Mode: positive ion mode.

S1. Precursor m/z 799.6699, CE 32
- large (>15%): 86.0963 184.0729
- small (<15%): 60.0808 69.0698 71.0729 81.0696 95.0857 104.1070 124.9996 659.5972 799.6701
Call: sphingomyelin; SM 41:2;O2; C46H91N2O6P; [M+H]+. RT = 9.2 min.
Peak formulas, by exact mass: 799.6701 = C46H92N2O6P+ (precursor) | 184.0729 = C5H15NO4P+ | 124.9996 = C2H6O4P+ | 86.0963 = C5H12N+

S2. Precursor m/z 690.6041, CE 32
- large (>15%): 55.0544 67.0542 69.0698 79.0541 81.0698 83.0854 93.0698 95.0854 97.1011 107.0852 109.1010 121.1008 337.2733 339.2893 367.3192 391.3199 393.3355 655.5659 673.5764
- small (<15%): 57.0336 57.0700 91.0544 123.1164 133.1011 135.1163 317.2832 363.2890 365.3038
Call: Lipid: DG 40:4 (C43H76O5, [M+NH4]+). Sum composition; the individual chains are not resolved. RT = 9.2 min.
Peak formulas, by exact mass: 673.5764 = C43H77O5+ | 655.5659 = C43H75O4+ | 393.3355 = C25H45O3+ | 391.3199 = C25H43O3+ | 367.3192 = C23H43O3+ | 365.3038 = C23H41O3+ | 363.2890 = C23H39O3+ | 339.2893 = C21H39O3+ | 337.2733 = C21H37O3+ | 317.2832 = C22H37O+ | 135.1163 = C10H15+ | 133.1011 = C10H13+ | 109.1010 = C8H13+ | 107.0852 = C8H11+ | 97.1011 = C7H13+ | 95.0854 = C7H11+ | 93.0698 = C7H9+ | 91.0544 = C7H7+ | 83.0854 = C6H11+ | 81.0698 = C6H9+ | 79.0541 = C6H7+ | 69.0698 = C5H9+ | 67.0542 = C5H7+ | 57.0700 = C4H9+ | 57.0336 = C3H5O+ | 55.0544 = C4H7+

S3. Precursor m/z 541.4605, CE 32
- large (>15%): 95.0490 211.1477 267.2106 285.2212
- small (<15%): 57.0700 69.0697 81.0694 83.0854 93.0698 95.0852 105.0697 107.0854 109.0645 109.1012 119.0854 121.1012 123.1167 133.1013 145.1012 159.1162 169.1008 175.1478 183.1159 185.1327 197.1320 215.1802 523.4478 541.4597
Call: The ion is C36H61O3+. Confidence 0.91. RT = 9.2 min.
Ranked candidates for C36H60O3 [M+H]+: CCCCCCCCCCCCCCCC(=O)OCC=C(C)C=CC=C(C)C=CC12OC1(C)CCCC2(C)C 0.16 | not listed 0.84
Peak formulas, by exact mass: 541.4597 = C36H61O3+ (precursor) | 523.4478 = C36H59O2+ | 285.2212 = C20H29O+ | 267.2106 = C20H27+ | 215.1802 = C16H23+ | 211.1477 = C16H19+ | 197.1320 = C15H17+ | 185.1327 = C14H17+ | 183.1159 = C14H15+ | 175.1478 = C13H19+ | 169.1008 = C13H13+ | 159.1162 = C12H15+ | 145.1012 = C11H13+ | 133.1013 = C10H13+ | 119.0854 = C9H11+ | 109.1012 = C8H13+ | 109.0645 = C7H9O+ | 107.0854 = C8H11+ | 105.0697 = C8H9+ | 95.0852 = C7H11+ | 95.0490 = C6H7O+ | 93.0698 = C7H9+ | 83.0854 = C6H11+ | 81.0694 = C6H9+ | 69.0697 = C5H9+ | 57.0700 = C4H9+

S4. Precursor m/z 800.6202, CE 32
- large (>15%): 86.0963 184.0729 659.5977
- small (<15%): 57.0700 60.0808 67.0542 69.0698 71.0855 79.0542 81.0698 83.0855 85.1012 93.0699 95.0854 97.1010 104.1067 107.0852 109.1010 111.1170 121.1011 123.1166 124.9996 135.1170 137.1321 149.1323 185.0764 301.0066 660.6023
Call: The ion is C45H87NO8P+. Class: Glycerophospholipids. Confidence 1.00. RT = 9.2 min.
Peak formulas, by exact mass: 659.5977 = C43H79O4+ | 184.0729 = C5H15NO4P+ | 124.9996 = C2H6O4P+ | 109.1010 = C8H13+ | 97.1010 = C7H13+ | 95.0854 = C7H11+ | 86.0963 = C5H12N+ | 83.0855 = C6H11+ | 81.0698 = C6H9+ | 71.0855 = C5H11+ | 69.0698 = C5H9+ | 67.0542 = C5H7+ | 60.0808 = C3H10N+ | 57.0700 = C4H9+

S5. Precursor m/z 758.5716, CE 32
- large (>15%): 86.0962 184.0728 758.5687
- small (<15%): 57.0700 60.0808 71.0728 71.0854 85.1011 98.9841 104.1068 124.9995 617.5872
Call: Lipid: PC 34:2 (C42H80NO8P, [M+H]+). Only the total of carbons and double bonds is known. RT = 9.2 min.
Peak formulas, by exact mass: 758.5687 = C42H81NO8P+ (precursor) | 617.5872 = C41H77O3+ | 184.0728 = C5H15NO4P+ | 124.9995 = C2H6O4P+ | 86.0962 = C5H12N+ | 60.0808 = C3H10N+

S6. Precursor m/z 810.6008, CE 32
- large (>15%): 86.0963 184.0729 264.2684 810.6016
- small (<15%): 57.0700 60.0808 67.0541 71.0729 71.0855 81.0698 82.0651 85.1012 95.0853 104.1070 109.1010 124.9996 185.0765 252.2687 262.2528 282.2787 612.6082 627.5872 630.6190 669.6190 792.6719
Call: PC 38:4, C46H84NO8P, [M+H]+; phosphatidylcholine by its class-specific fragments. Sum composition; the individual chains are not resolved. RT = 9.3 min.
Peak formulas, by exact mass: 810.6016 = C46H85NO8P+ (precursor) | 669.6190 = C45H81O3+ | 630.6190 = C42H80NO2+ | 264.2684 = C18H34N+ | 184.0729 = C5H15NO4P+ | 124.9996 = C2H6O4P+ | 86.0963 = C5H12N+ | 60.0808 = C3H10N+

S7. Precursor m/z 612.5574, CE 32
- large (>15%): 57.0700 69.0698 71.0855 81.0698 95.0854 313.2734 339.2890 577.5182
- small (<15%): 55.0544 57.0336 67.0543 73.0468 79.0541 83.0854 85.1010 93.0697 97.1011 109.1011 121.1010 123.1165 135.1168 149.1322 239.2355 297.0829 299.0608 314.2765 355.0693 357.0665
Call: diacylglycerol; DG 16:0_18:1; C37H70O5; [M+NH4]+. RT = 9.3 min.
Peak formulas, by exact mass: 577.5182 = C37H69O4+ | 339.2890 = C21H39O3+ | 313.2734 = C19H37O3+ | 239.2355 = C16H31O+ | 109.1011 = C8H13+ | 97.1011 = C7H13+ | 95.0854 = C7H11+ | 93.0697 = C7H9+ | 85.1010 = C6H13+ | 83.0854 = C6H11+ | 81.0698 = C6H9+ | 71.0855 = C5H11+ | 69.0698 = C5H9+ | 67.0543 = C5H7+ | 57.0700 = C4H9+ | 57.0336 = C3H5O+ | 55.0544 = C4H7+

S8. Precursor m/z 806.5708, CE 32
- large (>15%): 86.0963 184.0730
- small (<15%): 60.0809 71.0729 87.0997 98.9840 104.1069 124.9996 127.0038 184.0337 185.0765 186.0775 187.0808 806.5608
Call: Lipid: PC 38:6 (C46H80NO8P, [M+H]+). Only the total of carbons and double bonds is known. RT = 9.3 min.
Peak formulas, by exact mass: 806.5608 = C46H81NO8P+ (precursor) | 184.0730 = C5H15NO4P+ | 124.9996 = C2H6O4P+ | 86.0963 = C5H12N+ | 60.0809 = C3H10N+

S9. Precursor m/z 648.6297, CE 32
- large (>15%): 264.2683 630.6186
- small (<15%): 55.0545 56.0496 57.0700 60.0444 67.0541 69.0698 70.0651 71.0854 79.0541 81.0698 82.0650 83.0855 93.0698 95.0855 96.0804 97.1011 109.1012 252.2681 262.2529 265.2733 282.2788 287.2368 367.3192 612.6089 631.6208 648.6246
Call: Level 3: Cer 18:1;O2/24:1 | C42H81NO3 | [M+H]+. Double-bond positions are not determined. RT = 9.4 min.
Peak formulas, by exact mass: 648.6246 = C42H82NO3+ (precursor) | 630.6186 = C42H80NO2+ | 612.6089 = C42H78NO+ | 282.2788 = C18H36NO+ | 264.2683 = C18H34N+ | 252.2681 = C17H34N+ | 95.0855 = C7H11+ | 82.0650 = C5H8N+ | 81.0698 = C6H9+ | 67.0541 = C5H7+

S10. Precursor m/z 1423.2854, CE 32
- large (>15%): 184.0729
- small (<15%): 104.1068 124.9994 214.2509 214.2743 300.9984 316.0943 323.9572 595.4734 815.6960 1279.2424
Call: Not annotated. RT = 9.4 min

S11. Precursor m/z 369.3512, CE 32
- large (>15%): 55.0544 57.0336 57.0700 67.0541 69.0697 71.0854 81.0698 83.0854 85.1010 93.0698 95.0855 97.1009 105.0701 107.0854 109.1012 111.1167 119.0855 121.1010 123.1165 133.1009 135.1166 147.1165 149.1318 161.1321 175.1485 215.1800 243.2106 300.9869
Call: Not annotated. RT = 9.4 min

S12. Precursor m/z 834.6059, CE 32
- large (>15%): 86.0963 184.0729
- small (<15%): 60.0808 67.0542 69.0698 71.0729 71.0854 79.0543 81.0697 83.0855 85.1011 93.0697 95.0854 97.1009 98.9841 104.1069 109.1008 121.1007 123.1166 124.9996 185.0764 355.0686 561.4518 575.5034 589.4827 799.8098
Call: [M+H]+ of PC 40:6, C48H84NO8P (rule-based lipid annotation). Sum composition; the individual chains are not resolved. RT = 9.4 min.
Peak formulas, by exact mass: 184.0729 = C5H15NO4P+ | 124.9996 = C2H6O4P+ | 86.0963 = C5H12N+

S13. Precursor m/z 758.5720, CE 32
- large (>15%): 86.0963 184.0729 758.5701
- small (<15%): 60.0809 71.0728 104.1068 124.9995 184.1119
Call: Lipid: PC 34:2 (C42H80NO8P, [M+H]+). RT = 9.4 min.
Peak formulas, by exact mass: 758.5701 = C42H81NO8P+ (precursor) | 184.0729 = C5H15NO4P+ | 124.9995 = C2H6O4P+ | 86.0963 = C5H12N+

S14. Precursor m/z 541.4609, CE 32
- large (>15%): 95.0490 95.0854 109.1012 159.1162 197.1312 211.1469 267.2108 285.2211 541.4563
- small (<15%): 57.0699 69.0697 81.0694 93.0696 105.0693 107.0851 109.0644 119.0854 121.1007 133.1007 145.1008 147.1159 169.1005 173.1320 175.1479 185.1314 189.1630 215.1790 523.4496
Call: The ion is C36H61O3+. Confidence 0.91. RT = 9.4 min.
Ranked candidates for C36H60O3 [M+H]+: CCCCCCCCCCCCCCCC(=O)OCC=C(C)C=CC=C(C)C=CC12OC1(C)CCCC2(C)C 0.16 | not listed 0.84
Peak formulas, by exact mass: 541.4563 = C36H61O3+ (precursor) | 523.4496 = C36H59O2+ | 285.2211 = C20H29O+ | 267.2108 = C20H27+ | 215.1790 = C16H23+ | 211.1469 = C16H19+ | 197.1312 = C15H17+ | 189.1630 = C14H21+ | 185.1314 = C14H17+ | 175.1479 = C13H19+ | 173.1320 = C13H17+ | 169.1005 = C13H13+ | 159.1162 = C12H15+ | 147.1159 = C11H15+ | 145.1008 = C11H13+ | 133.1007 = C10H13+ | 119.0854 = C9H11+ | 109.1012 = C8H13+ | 109.0644 = C7H9O+ | 107.0851 = C8H11+ | 105.0693 = C8H9+ | 95.0854 = C7H11+ | 95.0490 = C6H7O+ | 93.0696 = C7H9+ | 81.0694 = C6H9+ | 69.0697 = C5H9+ | 57.0699 = C4H9+

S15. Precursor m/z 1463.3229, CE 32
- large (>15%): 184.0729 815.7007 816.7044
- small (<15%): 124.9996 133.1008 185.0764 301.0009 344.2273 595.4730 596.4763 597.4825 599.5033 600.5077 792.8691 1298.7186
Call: Unassigned. RT = 9.4 min

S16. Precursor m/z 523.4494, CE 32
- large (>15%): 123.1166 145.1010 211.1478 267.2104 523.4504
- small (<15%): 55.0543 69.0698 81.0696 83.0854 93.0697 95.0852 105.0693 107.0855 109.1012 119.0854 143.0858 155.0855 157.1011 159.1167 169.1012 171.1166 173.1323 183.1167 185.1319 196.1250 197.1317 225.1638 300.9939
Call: The ion is C36H59O2+. Confidence 0.96. RT = 9.4 min.
Ranked candidates: CCCCCCCCCCCCCCCC(=O)OCC=C(C)C=CC=C(C)C#CC1=C(C)CCCC1(C)C as [M+H]+ (in silico) 0.07 | CCCCCCCCCCCCCCCC(=O)OCC=C(C)C(O)C#CC(C)=CCC1=C(C)CCCC1(C)C as [M+H-H2O]+ 0.03 | not listed 0.90
Peak formulas, by exact mass: 523.4504 = C36H59O2+ (precursor) | 267.2104 = C20H27+ | 225.1638 = C17H21+ | 211.1478 = C16H19+ | 197.1317 = C15H17+ | 185.1319 = C14H17+ | 183.1167 = C14H15+ | 173.1323 = C13H17+ | 171.1166 = C13H15+ | 169.1012 = C13H13+ | 159.1167 = C12H15+ | 157.1011 = C12H13+ | 155.0855 = C12H11+ | 145.1010 = C11H13+ | 143.0858 = C11H11+ | 119.0854 = C9H11+ | 109.1012 = C8H13+ | 107.0855 = C8H11+ | 105.0693 = C8H9+ | 95.0852 = C7H11+ | 93.0697 = C7H9+ | 83.0854 = C6H11+ | 81.0696 = C6H9+ | 69.0698 = C5H9+ | 55.0543 = C4H7+

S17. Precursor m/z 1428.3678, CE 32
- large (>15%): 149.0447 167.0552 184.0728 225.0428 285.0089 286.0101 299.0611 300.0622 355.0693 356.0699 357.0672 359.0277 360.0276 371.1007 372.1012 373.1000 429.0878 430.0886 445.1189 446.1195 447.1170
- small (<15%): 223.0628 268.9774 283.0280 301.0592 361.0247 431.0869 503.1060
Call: Not annotated. RT = 9.4 min

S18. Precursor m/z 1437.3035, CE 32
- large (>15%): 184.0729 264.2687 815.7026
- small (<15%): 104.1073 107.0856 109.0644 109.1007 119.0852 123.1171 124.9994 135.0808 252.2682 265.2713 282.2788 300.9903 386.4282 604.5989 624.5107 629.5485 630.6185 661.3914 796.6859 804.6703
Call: No annotation. RT = 9.4 min

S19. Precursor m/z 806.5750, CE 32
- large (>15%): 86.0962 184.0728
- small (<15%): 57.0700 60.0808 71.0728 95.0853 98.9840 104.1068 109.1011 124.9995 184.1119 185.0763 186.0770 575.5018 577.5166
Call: Lipid PC 38:6 (C46H80NO8P, [M+H]+); chains and positions are not fixed. Confidence 0.99. RT = 9.5 min.
Peak formulas, by exact mass: 184.0728 = C5H15NO4P+ | 124.9995 = C2H6O4P+ | 86.0962 = C5H12N+ | 60.0808 = C3H10N+

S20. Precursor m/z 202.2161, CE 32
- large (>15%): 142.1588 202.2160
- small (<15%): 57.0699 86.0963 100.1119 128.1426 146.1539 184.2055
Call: Likely formula C12H27NO ([M+H]+, ion C12H28NO+). Confidence 0.97. RT = 9.5 min.
Ranked candidates for C12H27NO [M+H]+: 4-(dibutylamino)butan-2-ol, CCCCN(CCCC)CCC(C)O (in silico) 0.16 | not listed 0.84
Peak formulas, by exact mass: 202.2160 = C12H28NO+ (precursor) | 184.2055 = C12H26N+ | 142.1588 = C9H20N+ | 100.1119 = C6H14N+

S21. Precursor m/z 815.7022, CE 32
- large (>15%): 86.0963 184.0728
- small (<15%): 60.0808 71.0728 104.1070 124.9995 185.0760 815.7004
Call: SM 42:1;O2, C47H95N2O6P, [M+H]+; sphingomyelin by its class-specific fragments. RT = 9.5 min.
Peak formulas, by exact mass: 815.7004 = C47H96N2O6P+ (precursor) | 184.0728 = C5H15NO4P+ | 124.9995 = C2H6O4P+ | 86.0963 = C5H12N+

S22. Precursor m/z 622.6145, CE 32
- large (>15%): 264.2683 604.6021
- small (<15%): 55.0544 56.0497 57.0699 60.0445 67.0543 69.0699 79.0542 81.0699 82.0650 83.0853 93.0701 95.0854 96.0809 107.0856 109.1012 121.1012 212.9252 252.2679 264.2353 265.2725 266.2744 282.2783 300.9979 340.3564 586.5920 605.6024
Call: Head-group and chain ions give ceramide: Cer 18:1;O2/22:0, C40H79NO3, [M+H]+. Double-bond positions are not determined. RT = 9.5 min.
Peak formulas, by exact mass: 604.6021 = C40H78NO2+ | 586.5920 = C40H76NO+ | 282.2783 = C18H36NO+ | 264.2683 = C18H34N+ | 252.2679 = C17H34N+ | 82.0650 = C5H8N+

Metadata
Organism or sample type: Mus musculus
Acquired on: Thermo Q Exactive HF hybrid Orbitrap
Medium: standard chow diet
Material: liver
Data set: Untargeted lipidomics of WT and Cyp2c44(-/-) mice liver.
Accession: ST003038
